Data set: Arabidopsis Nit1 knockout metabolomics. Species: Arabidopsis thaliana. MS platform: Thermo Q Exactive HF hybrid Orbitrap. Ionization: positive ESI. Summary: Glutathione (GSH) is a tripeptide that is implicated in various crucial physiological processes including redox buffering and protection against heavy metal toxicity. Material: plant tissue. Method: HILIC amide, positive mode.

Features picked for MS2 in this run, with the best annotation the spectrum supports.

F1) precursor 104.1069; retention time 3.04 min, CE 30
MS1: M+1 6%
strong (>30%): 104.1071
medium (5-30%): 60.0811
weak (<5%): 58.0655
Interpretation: Best structure, with high confidence: Choline, C[N+](C)(C)CCO (C5H14NO, [M]+). Likely class: Organonitrogen compounds. (p = 0.93).
Candidates for C5H14NO [M]+, with the chance of each: Choline, C[N+](C)(C)CCO: 0.93; not listed: 0.07
Fragment ions: 58.0655: C3H8N+ dimethyliminium; 60.0811: C3H10N+ protonated trimethylamine; 104.1071: precursor

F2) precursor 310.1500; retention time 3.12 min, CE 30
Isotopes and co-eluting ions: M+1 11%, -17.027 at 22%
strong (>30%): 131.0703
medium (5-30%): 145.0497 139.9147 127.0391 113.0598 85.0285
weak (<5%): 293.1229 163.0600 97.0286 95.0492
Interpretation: Ion C12H24NO8+, likely [M+NH4]+ of C12H20O8; structure open. (p = 0.99).
Fragment ions: 85.0285: C4H5O2+; 97.0286: C5H5O2+; 113.0598: C6H9O2+; 127.0391: C6H7O3+; 131.0703: C6H11O3+; 145.0497: C6H9O4+; 163.0600: C6H11O5+

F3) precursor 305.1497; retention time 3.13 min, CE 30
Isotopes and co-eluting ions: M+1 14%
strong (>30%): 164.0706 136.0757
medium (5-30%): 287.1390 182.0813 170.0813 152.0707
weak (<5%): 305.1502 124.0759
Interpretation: The ion is C16H21N2O4+. (p = 1.00).
Fragment ions: 136.0757: C8H10NO+; 152.0707: C8H10NO2+; 164.0706: C9H10NO2+; 170.0813: C8H12NO3+; 182.0813: C9H12NO3+; 287.1390: C16H19N2O3+ (H2O lost); 305.1502: precursor

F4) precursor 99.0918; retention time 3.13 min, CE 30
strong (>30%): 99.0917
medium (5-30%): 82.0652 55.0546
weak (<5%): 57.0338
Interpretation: The ion is C5H11N2+. (p = 1.00).
Candidates for C5H10N2 [M+H]+, with the chance of each: 5-aminopentanenitrile, N#CCCCCN: 0.15; 3-methylbut-2-enimidamide, CC(C)=CC(=N)N: 0.04; not listed: 0.81
Fragment ions: 55.0546: C4H7+ (CH4N2 lost); 82.0652: C5H8N+ (NH3 lost); 99.0917: precursor

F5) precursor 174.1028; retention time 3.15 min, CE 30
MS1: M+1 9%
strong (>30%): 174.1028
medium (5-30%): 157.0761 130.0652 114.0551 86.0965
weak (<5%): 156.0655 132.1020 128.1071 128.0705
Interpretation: Ion C10H12N3+, likely [M+H]+ of C10H11N3; structure open. (p = 0.96).
Candidates for C10H11N3 [M+H]+, with the chance of each: 2-(1H-indol-3-yl)ethanimidamide, N=C(N)Cc1c[nH]c2ccccc12: 0.44; not listed: 0.56
Fragment ions: 130.0652: C9H8N+ (CH4N2 lost); 157.0761: C10H9N2+ (NH3 lost); 174.1028: precursor

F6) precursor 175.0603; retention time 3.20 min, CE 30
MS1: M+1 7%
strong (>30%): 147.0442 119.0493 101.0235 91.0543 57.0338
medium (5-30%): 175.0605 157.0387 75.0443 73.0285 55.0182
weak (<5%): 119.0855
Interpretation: The ion is C7H11O5+. (p = 0.94).
Candidates, with the chance of each: 4-(3,3-dihydroxypropoxy)-4-oxobutanoic acid, O=C(O)CCC(=O)OCCC(O)O as [M+H-H2O]+: 0.30; 4-(2,3-dihydroxypropoxy)-4-oxobutanoic acid, O=C(O)CCC(=O)OCC(O)CO as [M+H-H2O]+: 0.12; 2-(hydroxymethyl)-1,4-dioxocane-5,8-dione, O=C1CCC(=O)OC(CO)CO1 as [M+H]+: 0.07; not listed: 0.51
Fragment ions: 55.0182: C3H3O+; 57.0338: C3H5O+; 73.0285: C3H5O2+; 75.0443: C3H7O2+; 101.0235: C4H5O3+ (C3H6O2 lost); 175.0605: precursor

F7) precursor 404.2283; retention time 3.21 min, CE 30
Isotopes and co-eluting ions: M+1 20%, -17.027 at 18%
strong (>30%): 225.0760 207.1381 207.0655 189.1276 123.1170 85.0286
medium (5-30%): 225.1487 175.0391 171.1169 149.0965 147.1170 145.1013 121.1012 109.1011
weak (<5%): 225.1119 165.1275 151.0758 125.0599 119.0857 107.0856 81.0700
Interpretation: Ion C19H34NO8+, likely [M+NH4]+ of C19H30O8; structure open. (p = 0.98).
Fragment ions: 81.0700: C6H9+; 85.0286: C4H5O2+; 109.1011: C8H13+; 121.1012: C9H13+; 123.1170: C9H15+; 125.0599: C7H9O2+; 145.1013: C11H13+; 147.1170: C11H15+; 149.0965: C10H13O+; 171.1169: C13H15+; 175.0391: C10H7O3+; 189.1276: C13H17O+; 207.0655: C11H11O4+; 207.1381: C13H19O2+; 225.1487: C13H21O3+

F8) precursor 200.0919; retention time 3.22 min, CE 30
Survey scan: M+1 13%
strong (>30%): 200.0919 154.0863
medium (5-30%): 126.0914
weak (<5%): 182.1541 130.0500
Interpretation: The ion is C9H14NO4+. (p = 1.00).
Fragment ions: 126.0914: C7H12NO+ (C2H2O3 lost); 154.0863: C8H12NO2+ (CH2O2 lost); 200.0919: precursor
